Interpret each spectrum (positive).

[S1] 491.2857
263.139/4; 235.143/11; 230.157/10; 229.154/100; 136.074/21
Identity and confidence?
The ion is C25H39N4O6+. Likely class: Carboxylic acids and derivatives. RT = 4.7 min.
Annotated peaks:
  136.074 C8H10NO+

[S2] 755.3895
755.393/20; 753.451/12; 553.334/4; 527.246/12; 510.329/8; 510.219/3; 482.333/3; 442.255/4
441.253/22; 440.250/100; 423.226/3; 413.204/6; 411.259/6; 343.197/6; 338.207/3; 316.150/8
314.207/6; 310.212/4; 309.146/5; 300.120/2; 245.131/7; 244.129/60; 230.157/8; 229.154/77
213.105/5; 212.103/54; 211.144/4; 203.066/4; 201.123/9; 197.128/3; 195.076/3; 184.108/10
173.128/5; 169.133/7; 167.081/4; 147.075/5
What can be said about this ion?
Likely formula C33H54N8O12 ([M+H]+, ion C33H55N8O12+). RT = 4.8 min.
Annotated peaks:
  147.075 C5H11N2O3+
  167.081 C8H11N2O2+
  169.133 C9H17N2O+
  173.128 C8H17N2O2+
  201.123 C9H17N2O3+
  755.393 C33H55N8O12+ precursor

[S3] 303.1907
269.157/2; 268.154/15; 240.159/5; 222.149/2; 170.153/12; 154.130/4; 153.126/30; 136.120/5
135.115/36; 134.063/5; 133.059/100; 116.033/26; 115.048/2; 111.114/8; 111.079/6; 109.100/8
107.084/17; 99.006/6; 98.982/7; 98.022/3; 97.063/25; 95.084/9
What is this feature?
Likely formula C14H26N2O5 ([M+H]+, ion C14H27N2O5+). Likely class: Carboxylic acids and derivatives. RT = 6.2 min.
Annotated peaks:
  95.084 C7H11+
  97.063 C6H9O+
  99.006 C4H3O3+
  107.084 C8H11+
  109.100 C8H13+
  111.079 C7H11O+
  111.114 C8H15+
  116.033 C4H6NO3+
  133.059 C4H9N2O3+
  135.115 C10H15+
  153.126 C10H17O+
  170.153 C10H20NO+
  240.159 C13H22NO3+ loss of CH5NO2
  268.154 C14H22NO4+ loss of H2O + NH3

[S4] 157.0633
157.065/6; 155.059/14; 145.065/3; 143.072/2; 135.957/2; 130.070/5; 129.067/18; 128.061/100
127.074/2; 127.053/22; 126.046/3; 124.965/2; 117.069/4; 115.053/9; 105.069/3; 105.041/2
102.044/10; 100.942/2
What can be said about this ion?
The ion is C11H9O+. RT = 7.1 min.
Annotated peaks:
  115.053 C9H7+ loss of C2H2O
  127.053 C10H7+ loss of CH2O
  129.067 C10H9+ loss of CO

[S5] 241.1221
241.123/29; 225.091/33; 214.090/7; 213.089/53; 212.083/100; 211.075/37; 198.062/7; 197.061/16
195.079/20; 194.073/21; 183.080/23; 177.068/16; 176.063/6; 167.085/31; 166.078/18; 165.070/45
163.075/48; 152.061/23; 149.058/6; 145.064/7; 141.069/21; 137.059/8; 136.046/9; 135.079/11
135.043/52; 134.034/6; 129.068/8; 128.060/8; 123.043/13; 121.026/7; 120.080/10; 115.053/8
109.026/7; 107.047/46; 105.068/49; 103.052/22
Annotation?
The ion is best explained as C16H17O2+. RT = 7.9 min.
Annotated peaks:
  103.052 C8H7+
  105.068 C8H9+
  107.047 C7H7O+
  109.026 C6H5O2+
  115.053 C9H7+
  121.026 C7H5O2+
  123.043 C7H7O2+
  129.068 C10H9+
  135.043 C8H7O2+
  135.079 C9H11O+
  137.059 C8H9O2+
  141.069 C11H9+
  145.064 C10H9O+ loss of C6H8O
  149.058 C9H9O2+ loss of C7H8
  163.075 C10H11O2+ loss of C6H6
  165.070 C13H9+ loss of C3H8O2
  167.085 C13H11+ loss of C3H6O2
  177.068 C14H9+ loss of C2H8O2
  183.080 C13H11O+ loss of C3H6O
  195.079 C14H11O+ loss of C2H6O
  211.075 C14H11O2+ loss of C2H6
  213.089 C14H13O2+ loss of C2H4
  225.091 C15H13O2+ loss of CH4

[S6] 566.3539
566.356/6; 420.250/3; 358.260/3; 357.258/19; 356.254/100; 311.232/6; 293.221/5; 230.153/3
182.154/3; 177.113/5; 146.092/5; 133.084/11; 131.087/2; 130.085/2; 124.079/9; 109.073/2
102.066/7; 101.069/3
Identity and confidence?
No annotation. RT = 8.0 min

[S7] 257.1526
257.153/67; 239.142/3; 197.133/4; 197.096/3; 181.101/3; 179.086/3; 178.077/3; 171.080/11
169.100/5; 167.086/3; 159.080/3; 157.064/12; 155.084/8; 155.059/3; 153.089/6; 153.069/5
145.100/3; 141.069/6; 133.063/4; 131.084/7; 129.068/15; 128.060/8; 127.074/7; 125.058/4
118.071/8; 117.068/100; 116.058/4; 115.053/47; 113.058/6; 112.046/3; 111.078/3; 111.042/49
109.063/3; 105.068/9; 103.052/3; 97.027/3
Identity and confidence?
Best ion formula, uncertain: C17H21O2+. This ion alone may not settle the call. RT = 8.2 min.
Annotated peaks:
  105.068 C8H9+
  111.042 C6H7O2+
  113.058 C6H9O2+
  115.053 C9H7+
  117.068 C9H9+
  127.074 C7H11O2+
  129.068 C10H9+
  131.084 C10H11+
  141.069 C11H9+
  153.069 C12H9+
  153.089 C9H13O2+
  155.084 C12H11+
  157.064 C11H9O+
  169.100 C13H13+ loss of C4H8O2
  171.080 C12H11O+ loss of C5H10O
  257.153 C17H21O2+ precursor

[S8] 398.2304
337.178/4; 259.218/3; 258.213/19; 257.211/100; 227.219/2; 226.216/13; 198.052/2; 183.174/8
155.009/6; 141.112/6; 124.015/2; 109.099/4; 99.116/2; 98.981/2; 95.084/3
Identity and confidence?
Level 3: LPE 12:0 | C17H36NO7P | [M+H]+. RT = 8.2 min.
Annotated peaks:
  183.174 C12H23O+
  226.216 C14H28NO+
  257.211 C15H29O3+
  337.178 C15H30O6P+ loss of C2H7NO

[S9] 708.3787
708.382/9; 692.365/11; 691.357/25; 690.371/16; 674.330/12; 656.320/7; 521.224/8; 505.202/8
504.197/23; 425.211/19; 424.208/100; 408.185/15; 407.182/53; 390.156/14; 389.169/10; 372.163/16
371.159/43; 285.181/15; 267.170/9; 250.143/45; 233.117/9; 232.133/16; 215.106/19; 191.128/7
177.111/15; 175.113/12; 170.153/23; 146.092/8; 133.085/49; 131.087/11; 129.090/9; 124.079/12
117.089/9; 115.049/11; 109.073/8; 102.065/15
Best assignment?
Level 4: C41H47F2N7O2 | [M+H]+. RT = 8.4 min.
Annotated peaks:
  102.065 C3H8N3O+
  115.049 C4H7N2O2+
  129.090 C7H13O2+
  131.087 C7H12FO+
  146.092 C5H12N3O2+
  170.153 C10H20NO+
  175.113 C9H16FO2+
  504.197 C31H24F2N5+
  656.320 C40H40F2N7+ loss of CH8O2
  674.330 C40H42F2N7O+ loss of CH6O
  690.371 C41H46F2N7O+ loss of H2O
  691.357 C41H45F2N6O2+ loss of NH3
  708.382 C41H48F2N7O2+ precursor

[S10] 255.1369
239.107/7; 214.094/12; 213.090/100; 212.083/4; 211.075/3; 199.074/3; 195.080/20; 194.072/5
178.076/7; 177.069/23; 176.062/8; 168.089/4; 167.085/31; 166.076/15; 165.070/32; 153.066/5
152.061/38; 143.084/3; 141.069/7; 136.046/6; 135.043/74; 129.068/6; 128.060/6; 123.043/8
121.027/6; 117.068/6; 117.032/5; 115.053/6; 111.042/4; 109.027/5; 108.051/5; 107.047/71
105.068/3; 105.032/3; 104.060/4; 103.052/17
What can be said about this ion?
Level 4: C17H19O2+. RT = 8.5 min.
Annotated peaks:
  103.052 C8H7+
  107.047 C7H7O+
  109.027 C6H5O2+
  115.053 C9H7+
  117.032 C8H5O+
  117.068 C9H9+
  121.027 C7H5O2+
  123.043 C7H7O2+
  129.068 C10H9+
  135.043 C8H7O2+
  141.069 C11H9+
  165.070 C13H9+ loss of C4H10O2
  167.085 C13H11+ loss of C4H8O2
  177.069 C14H9+ loss of C3H10O2
  195.080 C14H11O+ loss of C3H8O
  213.090 C14H13O2+ loss of C3H6
  239.107 C16H15O2+ loss of CH4

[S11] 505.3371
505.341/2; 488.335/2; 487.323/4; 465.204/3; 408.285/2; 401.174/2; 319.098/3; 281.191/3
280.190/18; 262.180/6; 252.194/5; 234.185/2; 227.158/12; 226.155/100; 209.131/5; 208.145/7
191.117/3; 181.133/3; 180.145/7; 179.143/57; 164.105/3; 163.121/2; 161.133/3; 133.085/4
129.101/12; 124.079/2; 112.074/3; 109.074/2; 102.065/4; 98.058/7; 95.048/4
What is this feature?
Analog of *N=C(C(=O)NC1CC(O)CCNC(=O)C=CC(C)NC1=O)C(C)O with * = one 12:1 acyl chain; mass difference -15.9949, -O. Likely C27H44N4O5, observed as [M+H]+. Reads as one oxygen fewer (a deoxy form). The scaffold is a hypothesis. RT = 8.5 min.
Annotated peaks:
  95.048 C6H7O+
  98.058 C5H8NO+
  129.101 C6H13N2O+
  161.133 C12H17+
  163.121 C10H15N2+
  179.143 C12H19O+
  191.117 C11H15N2O+
  209.131 C16H17+
  234.185 C15H24NO+
  252.194 C15H26NO2+
  262.180 C16H24NO2+
  487.323 C27H43N4O4+ loss of H2O

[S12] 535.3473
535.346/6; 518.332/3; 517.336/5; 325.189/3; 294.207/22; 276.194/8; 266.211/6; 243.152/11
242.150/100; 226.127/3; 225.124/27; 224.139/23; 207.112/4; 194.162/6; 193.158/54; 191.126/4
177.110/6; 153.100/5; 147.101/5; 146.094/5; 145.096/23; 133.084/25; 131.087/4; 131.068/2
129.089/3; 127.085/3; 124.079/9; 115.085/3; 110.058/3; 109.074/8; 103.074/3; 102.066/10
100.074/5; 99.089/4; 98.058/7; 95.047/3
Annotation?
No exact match. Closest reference: *N=C(C(=O)NC1CC(O)CCNC(=O)C=CC(C)NC1=O)C(C)O with * = one 12:1 acyl chain ([M+H]+ 521.3334), shifted by +14.0157 (+CH2). Likely C28H46N4O6, observed as [M+H]+. Suggests one more CH2 (methylated form or homolog). Treat the relationship as a lead only. RT = 8.6 min.
Annotated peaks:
  98.058 C5H8NO+
  99.089 C5H11N2+
  100.074 C5H10NO+
  110.058 C6H8NO+
  115.085 C5H11N2O+
  127.085 C6H11N2O+
  145.096 C6H13N2O2+
  193.158 C13H21O+
  207.112 C11H15N2O2+
  266.211 C16H28NO2+
  276.194 C17H26NO2+
  517.336 C28H45N4O5+ loss of H2O
  535.346 C28H47N4O6+ precursor

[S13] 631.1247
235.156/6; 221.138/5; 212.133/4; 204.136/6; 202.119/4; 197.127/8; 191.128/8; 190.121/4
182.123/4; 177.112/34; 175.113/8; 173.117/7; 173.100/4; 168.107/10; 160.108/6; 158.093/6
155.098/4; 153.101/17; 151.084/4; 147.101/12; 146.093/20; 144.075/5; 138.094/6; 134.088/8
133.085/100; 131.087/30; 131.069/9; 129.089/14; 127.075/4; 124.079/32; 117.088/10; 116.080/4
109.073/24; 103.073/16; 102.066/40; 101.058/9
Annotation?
Unassigned. RT = 8.6 min

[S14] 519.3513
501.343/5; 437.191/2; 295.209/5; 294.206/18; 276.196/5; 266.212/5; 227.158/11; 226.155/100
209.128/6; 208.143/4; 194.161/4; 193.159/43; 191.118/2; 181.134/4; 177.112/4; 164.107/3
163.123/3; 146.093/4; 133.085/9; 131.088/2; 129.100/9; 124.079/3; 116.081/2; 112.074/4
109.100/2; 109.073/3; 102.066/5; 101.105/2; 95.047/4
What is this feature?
Likely formula C28H46N4O5 ([M+H]+, ion C28H47N4O5+). Likely class: Carboxylic acids and derivatives. RT = 9.0 min.
Annotated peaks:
  102.066 C3H8N3O+
  129.100 C6H13N2O+
  193.159 C13H21O+
  208.143 C11H18N3O+
  276.196 C17H26NO2+
  501.343 C28H45N4O4+ loss of H2O
Possible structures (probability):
  CC(C)CCCCCC=CC=CC(=O)NC(C(=O)NC1CCCCNC(=O)C=CC(C)NC1=O)C(C)O as [M+H]+, p=0.43
  CC(C)CCCCCC=CC=CC(=O)NC(C(=O)NC1CC(O)CCNC(=O)CCC(C)NC1=O)C(C)O as [M+H-H2O]+, p=0.06
  none of these, p=0.51

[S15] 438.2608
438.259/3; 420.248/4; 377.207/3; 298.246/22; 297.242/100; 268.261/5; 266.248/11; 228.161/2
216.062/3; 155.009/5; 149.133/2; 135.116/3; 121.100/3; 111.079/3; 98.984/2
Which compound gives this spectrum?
Lipid: LPE 15:1 (C20H40NO7P, [M+H]+). RT = 9.0 min.
Annotated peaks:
  266.248 C17H32NO+
  268.261 C17H34NO+
  297.242 C18H33O3+
  438.259 C20H41NO7P+ precursor

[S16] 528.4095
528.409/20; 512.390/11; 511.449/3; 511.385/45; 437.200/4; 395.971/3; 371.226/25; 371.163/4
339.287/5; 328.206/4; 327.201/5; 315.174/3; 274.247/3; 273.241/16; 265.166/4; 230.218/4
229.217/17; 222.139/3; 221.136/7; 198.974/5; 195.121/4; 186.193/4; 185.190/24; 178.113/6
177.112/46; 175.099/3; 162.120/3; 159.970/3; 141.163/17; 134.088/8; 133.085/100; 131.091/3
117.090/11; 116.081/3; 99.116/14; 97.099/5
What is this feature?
Likely formula C26H54O9 ([M+NH4]+, ion C26H58NO9+). Likely class: Organooxygen compounds. RT = 10.3 min.
Annotated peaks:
  97.099 C7H13+
  99.116 C7H15+
  117.090 C6H13O2+
  133.085 C6H13O3+
  141.163 C10H21+
  177.112 C8H17O4+
  185.190 C12H25O+
  195.121 C8H19O5+
  221.136 C10H21O5+
  273.241 C16H33O3+
  327.201 C14H31O8+
  371.226 C16H35O9+
  528.409 C26H58NO9+ precursor
Possible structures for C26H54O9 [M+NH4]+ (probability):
  CCCCCCCCCCOCCOCCOCCOCCOCCOCCOCCOCCO, p=0.53
  CC(C)CCCCCCCOCCOCCOCCOCCOCCOCCOCCOCCO, p=0.04
  none of these, p=0.43

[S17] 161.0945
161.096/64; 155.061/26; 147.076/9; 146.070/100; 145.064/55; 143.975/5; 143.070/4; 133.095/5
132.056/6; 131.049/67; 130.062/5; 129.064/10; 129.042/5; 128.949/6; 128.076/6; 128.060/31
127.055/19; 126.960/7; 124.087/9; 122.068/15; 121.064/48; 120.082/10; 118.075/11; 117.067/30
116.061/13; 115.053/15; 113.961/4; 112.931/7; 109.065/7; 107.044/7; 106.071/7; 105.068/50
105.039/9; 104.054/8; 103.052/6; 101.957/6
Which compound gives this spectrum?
The ion is C11H13O+. RT = 10.3 min.
Annotated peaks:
  103.052 C8H7+ loss of C3H6O
  105.068 C8H9+ loss of C3H4O
  109.065 C7H9O+ loss of C4H4
  115.053 C9H7+ loss of C2H6O
  121.064 C8H9O+ loss of C3H4
  127.055 C10H7+ loss of CH6O
  131.049 C9H7O+ loss of C2H6
  145.064 C10H9O+ loss of CH4
  161.096 C11H13O+ precursor

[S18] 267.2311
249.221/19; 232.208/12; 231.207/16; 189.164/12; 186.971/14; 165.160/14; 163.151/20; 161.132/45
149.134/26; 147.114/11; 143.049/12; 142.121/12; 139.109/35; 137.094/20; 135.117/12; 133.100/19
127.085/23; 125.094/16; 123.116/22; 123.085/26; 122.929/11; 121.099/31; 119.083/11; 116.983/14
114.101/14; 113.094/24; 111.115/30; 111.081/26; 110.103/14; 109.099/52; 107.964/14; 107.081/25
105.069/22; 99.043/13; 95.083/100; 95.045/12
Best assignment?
The ion is C17H31O2+. RT = 10.7 min.
Annotated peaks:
  95.083 C7H11+
  99.043 C5H7O2+
  105.069 C8H9+
  109.099 C8H13+
  111.081 C7H11O+
  111.115 C8H15+
  113.094 C7H13O+
  119.083 C9H11+
  121.099 C9H13+
  123.116 C9H15+
  125.094 C8H13O+
  133.100 C10H13+
  135.117 C10H15+
  137.094 C9H13O+
  139.109 C9H15O+
  231.207 C17H27+ loss of 2 H2O
  249.221 C17H29O+ loss of H2O

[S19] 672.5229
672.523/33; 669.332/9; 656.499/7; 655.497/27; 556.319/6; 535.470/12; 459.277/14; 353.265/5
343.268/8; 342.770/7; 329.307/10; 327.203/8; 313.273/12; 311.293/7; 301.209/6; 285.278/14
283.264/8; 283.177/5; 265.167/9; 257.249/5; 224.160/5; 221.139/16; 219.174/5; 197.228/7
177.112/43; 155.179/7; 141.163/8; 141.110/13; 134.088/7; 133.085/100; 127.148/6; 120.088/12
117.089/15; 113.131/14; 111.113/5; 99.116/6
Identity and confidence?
Likely formula C34H70O11 ([M+NH4]+, ion C34H74NO11+). Likely class: Organooxygen compounds. RT = 12.7 min.
Annotated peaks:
  99.116 C7H15+
  113.131 C8H17+
  117.089 C6H13O2+
  127.148 C9H19+
  133.085 C6H13O3+
  141.163 C10H21+
  155.179 C11H23+
  177.112 C8H17O4+
  219.174 C15H23O+
  224.160 C13H22NO2+
  285.278 C18H37O2+
  311.293 C20H39O2+
  353.265 C21H37O4+
  459.277 C20H43O11+
  655.497 C34H71O11+ loss of NH3
  672.523 C34H74NO11+ precursor
Possible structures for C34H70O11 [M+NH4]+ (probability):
  CCCCCCCCCCCCCCOCCOCCOCCOCCOCCOCCOCCOCCOCCOCCO, p=0.51
  none of these, p=0.49

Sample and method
Species: Photorhabdus
Acquired on: impact
Preparation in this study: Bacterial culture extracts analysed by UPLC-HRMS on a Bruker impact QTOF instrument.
Project: Xenorhabdus Photorhabdus GoetheUni
